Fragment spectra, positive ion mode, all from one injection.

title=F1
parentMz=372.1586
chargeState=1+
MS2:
148.049 / 26.2 C7H6N3O+ (*Cn1nc2ccccn2c1=O)
148.087 / 7.0 C8H10N3+
176.082 / 58.3 C9H10N3O+ (*CCCn1nc2ccccn2c1=O)
177.085 / 6.5
372.159 / 100.0 C19H23ClN5O+ precursor
Interpretation: Level 2: Trazodone | C19H22ClN5O | [M+H]+ | O=c1n(CCCN2CCN(c3cccc(Cl)c3)CC2)nc2ccccn12. (Diazinanes). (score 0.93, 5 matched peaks). Retention 232 s.

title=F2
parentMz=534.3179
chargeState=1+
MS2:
86.097 / 5.3 C5H12N+
104.107 / 20.2 C5H14NO+
124.999 / 4.2 C2H6O4P+
184.073 / 100.0 C5H15NO4P+
185.076 / 5.1
516.308 / 44.8 C26H47NO7P+ (H2O lost)
517.314 / 15.6
518.326 / 8.7
534.311 / 4.7
Interpretation: [M+H]+ of PC 18:2, C26H48NO8P. (p = 0.91). Retention 345 s.

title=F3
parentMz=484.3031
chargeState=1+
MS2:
86.094 / 5.4
104.107 / 39.1 C5H14NO+
109.102 / 5.5
133.101 / 4.7 C10H13+
135.120 / 7.7
136.921 / 4.8
184.072 / 50.6 C9H12O4+•
185.057 / 4.9 C5H14O5P+
186.075 / 7.0
210.114 / 4.9
258.104 / 4.4
289.186 / 4.5
303.278 / 5.9
318.166 / 4.4
327.170 / 5.4
335.202 / 4.4
347.029 / 5.0
368.951 / 4.7
466.138 / 5.3
466.179 / 7.3
467.294 / 6.5
484.299 / 100.0 C22H47NO8P+ precursor
Interpretation: Ion formula C22H47NO8P+; adduct and structure open. Class: Glycerophospholipids. (p = 0.94). Retention 307 s.

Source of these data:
Sample origin: Homo sapiens
Mass spectrometer: maXis 4G
Preparation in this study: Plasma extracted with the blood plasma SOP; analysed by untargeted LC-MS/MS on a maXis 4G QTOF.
Material: blood plasma
Clinical group: healthy
Title: Nobel twin study blood plasma
Accession: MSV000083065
